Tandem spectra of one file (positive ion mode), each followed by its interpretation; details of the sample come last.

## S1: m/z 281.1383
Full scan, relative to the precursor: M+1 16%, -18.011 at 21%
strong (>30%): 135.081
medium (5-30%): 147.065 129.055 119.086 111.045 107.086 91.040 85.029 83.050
Ion formula C15H21O5+; adduct and structure open. Confidence 0.99. RT = 72 s Collision energy 25.
Peak formulas, by exact mass: 83.050 C5H7O+ | 85.029 C4H5O2+ | 91.040 C3H7O3+ | 107.086 C8H11+ | 111.045 C6H7O2+ | 119.086 C9H11+ | 129.055 C6H9O3+ | 135.081 C9H11O+ | 147.065 C6H11O4+
Ranked candidates for C15H22O6 [M+H-H2O]+: Cc1ccc(C2OC(CO)C(O)C(C(O)CO)O2)cc1C, p=9% | Cc1ccc(C2OCC(O)C(C(O)C(O)CO)O2)c(C)c1, p=5% | not listed, p=86%

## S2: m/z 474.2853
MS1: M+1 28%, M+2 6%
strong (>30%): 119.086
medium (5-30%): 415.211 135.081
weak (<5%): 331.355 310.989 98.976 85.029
Ion formula C27H40NO6+; adduct and structure open. Confidence 0.91. RT = 93 s Collision energy 25.
Peak formulas, by exact mass: 85.029 C4H5O2+ | 119.086 C9H11+ | 135.081 C9H11O+

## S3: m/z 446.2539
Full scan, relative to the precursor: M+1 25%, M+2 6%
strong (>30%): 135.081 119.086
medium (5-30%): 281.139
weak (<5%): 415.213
Ion formula C25H36NO6+; adduct and structure open. Confidence 1.00. RT = 73 s Collision energy 25.
Peak formulas, by exact mass: 119.086 C9H11+ | 135.081 C9H11O+ | 281.139 C15H21O5+ | 415.213 C24H31O6+

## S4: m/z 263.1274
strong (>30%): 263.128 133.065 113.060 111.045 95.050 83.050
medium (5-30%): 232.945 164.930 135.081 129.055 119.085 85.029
Ion formula C15H19O4+; adduct and structure open. Confidence 0.99. RT = 69 s Collision energy 25.
Peak formulas, by exact mass: 83.050 C5H7O+ | 85.029 C4H5O2+ | 95.050 C6H7O+ | 111.045 C6H7O2+ | 113.060 C6H9O2+ | 119.085 C9H11+ | 129.055 C6H9O3+ | 133.065 C9H9O+ | 135.081 C9H11O+ | 263.128 C15H19O4+ (precursor)

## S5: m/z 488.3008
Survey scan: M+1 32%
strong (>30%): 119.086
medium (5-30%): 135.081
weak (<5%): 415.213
Ion formula C28H42NO6+; adduct and structure open. Confidence 0.96. RT = 65 s Collision energy 25.
Peak formulas, by exact mass: 119.086 C9H11+ | 135.081 C9H11O+ | 415.213 C24H31O6+

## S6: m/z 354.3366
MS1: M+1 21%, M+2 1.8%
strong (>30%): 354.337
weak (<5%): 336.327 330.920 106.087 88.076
Ion formula C22H44NO2+; adduct and structure open. Confidence 0.99. RT = 87 s Collision energy 25.
Peak formulas, by exact mass: 88.076 C4H10NO+ | 106.087 C4H12NO2+ | 336.327 C22H42NO+ | 354.337 C22H44NO2+ (precursor)

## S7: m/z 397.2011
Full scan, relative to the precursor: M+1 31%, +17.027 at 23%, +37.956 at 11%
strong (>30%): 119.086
Ion formula C24H29O5+; adduct and structure open. Confidence 0.96. RT = 72 s Collision energy 25.
Peak formulas, by exact mass: 119.086 C9H11+
Ranked candidates for C24H30O6 [M+H-H2O]+: Dimethyldibenzylidene sorbitol, Cc1ccc(C2OC3COC(c4ccc(C)c(C)c4)OC3C(C(O)CO)O2)cc1C, p=21% | Cc1ccc(C)c(C2OC3COC(c4cc(C)ccc4C)OC3C(C(O)CO)O2)c1, p=7% | not listed, p=72%

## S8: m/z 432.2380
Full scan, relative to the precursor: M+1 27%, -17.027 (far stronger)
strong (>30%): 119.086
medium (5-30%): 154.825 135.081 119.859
Ion formula C24H34NO6+; adduct and structure open. Confidence 0.91. RT = 79 s Collision energy 25.
Peak formulas, by exact mass: 119.086 C9H11+ | 135.081 C9H11O+

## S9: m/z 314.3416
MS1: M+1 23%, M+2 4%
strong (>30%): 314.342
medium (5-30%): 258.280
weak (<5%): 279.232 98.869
Ion formula C20H44NO+; adduct and structure open. Confidence 0.95. RT = 87 s Collision energy 25.
Peak formulas, by exact mass: 258.280 C16H36NO+ | 314.342 C20H44NO+ (precursor)

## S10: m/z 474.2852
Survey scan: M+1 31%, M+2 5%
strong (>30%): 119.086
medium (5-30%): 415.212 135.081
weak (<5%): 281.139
Ion formula C27H40NO6+; adduct and structure open. Confidence 0.91. RT = 71 s Collision energy 25.
Peak formulas, by exact mass: 119.086 C9H11+ | 135.081 C9H11O+ | 281.139 C15H21O5+

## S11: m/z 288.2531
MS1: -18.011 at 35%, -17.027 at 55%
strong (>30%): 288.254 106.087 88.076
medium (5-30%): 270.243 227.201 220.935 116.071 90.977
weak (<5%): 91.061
[M+H]+ of C16H33NO3: Lauryl diethanolamide, CCCCCCCCCCCC(=O)N(CCO)CCO, or an isomer much like it. Confidence 0.98. RT = 78 s Collision energy 25.
Peak formulas, by exact mass: 88.076 C4H10NO+ | 106.087 C4H12NO2+ | 116.071 C5H10NO2+ | 227.201 C14H27O2+ | 270.243 C16H32NO2+ | 288.254 C16H34NO3+ (precursor)
Ranked candidates for C16H33NO3 [M+H]+: Lauryl diethanolamide, CCCCCCCCCCCC(=O)N(CCO)CCO, p=16% | not listed, p=84%

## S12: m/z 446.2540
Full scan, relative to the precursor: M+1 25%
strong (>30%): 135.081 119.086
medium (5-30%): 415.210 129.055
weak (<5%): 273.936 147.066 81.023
Ion formula C25H36NO6+; adduct and structure open. Confidence 1.00. RT = 88 s Collision energy 25.
Peak formulas, by exact mass: 119.086 C9H11+ | 129.055 C6H9O3+ | 135.081 C9H11O+ | 147.066 C6H11O4+

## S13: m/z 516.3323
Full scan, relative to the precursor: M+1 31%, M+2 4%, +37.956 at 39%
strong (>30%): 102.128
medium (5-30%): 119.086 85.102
Precursor ion composition C30H46NO6+; no structure assigned. RT = 87 s Collision energy 25.
Peak formulas, by exact mass: 85.102 C6H13+ | 102.128 C6H16N+ | 119.086 C9H11+

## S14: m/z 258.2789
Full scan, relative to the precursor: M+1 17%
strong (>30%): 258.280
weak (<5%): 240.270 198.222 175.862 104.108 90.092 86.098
Ion formula C16H36NO+; adduct and structure open. Confidence 0.98. RT = 69 s Collision energy 25.
Peak formulas, by exact mass: 86.098 C5H12N+ | 90.092 C4H12NO+ | 104.108 C5H14NO+ | 198.222 C13H28N+ | 240.270 C16H34N+ | 258.280 C16H36NO+ (precursor)

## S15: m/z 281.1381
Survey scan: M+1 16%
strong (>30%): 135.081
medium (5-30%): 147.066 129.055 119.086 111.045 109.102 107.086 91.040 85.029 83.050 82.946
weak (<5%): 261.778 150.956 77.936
Ion formula C15H21O5+; adduct and structure open. Confidence 0.99. RT = 79 s Collision energy 25.
Peak formulas, by exact mass: 83.050 C5H7O+ | 85.029 C4H5O2+ | 91.040 C3H7O3+ | 107.086 C8H11+ | 109.102 C8H13+ | 111.045 C6H7O2+ | 119.086 C9H11+ | 129.055 C6H9O3+ | 135.081 C9H11O+ | 147.066 C6H11O4+
Ranked candidates for C15H22O6 [M+H-H2O]+: Cc1ccc(C2OC(CO)C(O)C(C(O)CO)O2)cc1C, p=9% | Cc1ccc(C2OCC(O)C(C(O)C(O)CO)O2)c(C)c1, p=5% | not listed, p=86%

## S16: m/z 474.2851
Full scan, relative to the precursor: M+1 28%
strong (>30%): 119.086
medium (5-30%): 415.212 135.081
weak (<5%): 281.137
Ion formula C27H40NO6+; adduct and structure open. Confidence 0.91. RT = 87 s Collision energy 25.
Peak formulas, by exact mass: 119.086 C9H11+ | 135.081 C9H11O+

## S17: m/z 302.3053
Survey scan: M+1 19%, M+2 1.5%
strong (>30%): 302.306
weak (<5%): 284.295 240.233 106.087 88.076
Ion formula C18H40NO2+; adduct and structure open. Confidence 1.00. RT = 86 s Collision energy 25.
Peak formulas, by exact mass: 240.233 C15H30NO+ | 284.295 C18H38NO+ | 302.306 C18H40NO2+ (precursor)

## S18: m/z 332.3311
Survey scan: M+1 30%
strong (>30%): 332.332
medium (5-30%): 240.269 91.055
[M]+ of C23H42N: Benzyl-dimethyl-tetradecylammonium, CCCCCCCCCCCCCC[N+](C)(C)Cc1ccccc1, or an isomer much like it. Confidence 0.97. RT = 93 s Collision energy 25.
Peak formulas, by exact mass: 91.055 C7H7+ | 240.269 C16H34N+ | 332.332 C23H42N+ (precursor)
Ranked candidates for C23H42N [M]+: Benzyl-dimethyl-tetradecylammonium, CCCCCCCCCCCCCC[N+](C)(C)Cc1ccccc1, p=97% | not listed, p=3%

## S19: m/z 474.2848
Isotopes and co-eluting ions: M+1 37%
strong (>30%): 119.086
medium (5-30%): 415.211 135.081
Ion formula C27H40NO6+; adduct and structure open. Confidence 0.91. RT = 79 s Collision energy 25.
Peak formulas, by exact mass: 119.086 C9H11+ | 135.081 C9H11O+

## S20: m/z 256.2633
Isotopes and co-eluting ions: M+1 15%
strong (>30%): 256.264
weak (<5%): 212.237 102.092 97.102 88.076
Ion formula C16H34NO+; adduct and structure open. Confidence 0.99. RT = 88 s Collision energy 25.
Peak formulas, by exact mass: 88.076 C4H10NO+ | 97.102 C7H13+ | 102.092 C5H12NO+ | 256.264 C16H34NO+ (precursor)
Ranked candidates for C16H35NO2 [M+H-H2O]+: Lauryldiethanolamine, CCCCCCCCCCCCN(CCO)CCO, p=22% | not listed, p=78%

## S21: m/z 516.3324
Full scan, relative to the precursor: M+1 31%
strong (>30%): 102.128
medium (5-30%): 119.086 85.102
Level 4: C30H46NO6+. RT = 71 s Collision energy 25.
Peak formulas, by exact mass: 85.102 C6H13+ | 102.128 C6H16N+ | 119.086 C9H11+

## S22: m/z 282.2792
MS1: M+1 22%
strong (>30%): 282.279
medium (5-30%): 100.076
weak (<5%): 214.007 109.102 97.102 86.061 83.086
Ion formula C18H36NO+; adduct and structure open. Confidence 0.99. RT = 90 s Collision energy 25.
Peak formulas, by exact mass: 83.086 C6H11+ | 86.061 C4H8NO+ | 97.102 C7H13+ | 100.076 C5H10NO+ | 109.102 C8H13+ | 282.279 C18H36NO+ (precursor)

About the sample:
Organism: Homo sapiens
Instrument: Thermo Q Exactive Orbitrap
Sample: medium: DMEM with 10% fetal bovine serum; strain: RCC4; material: renal cancer cells; extract: methanol-chloroform lipid extraction; genotype: STBD1 knockdown (shSTBD1); method: positive ion mode
Project: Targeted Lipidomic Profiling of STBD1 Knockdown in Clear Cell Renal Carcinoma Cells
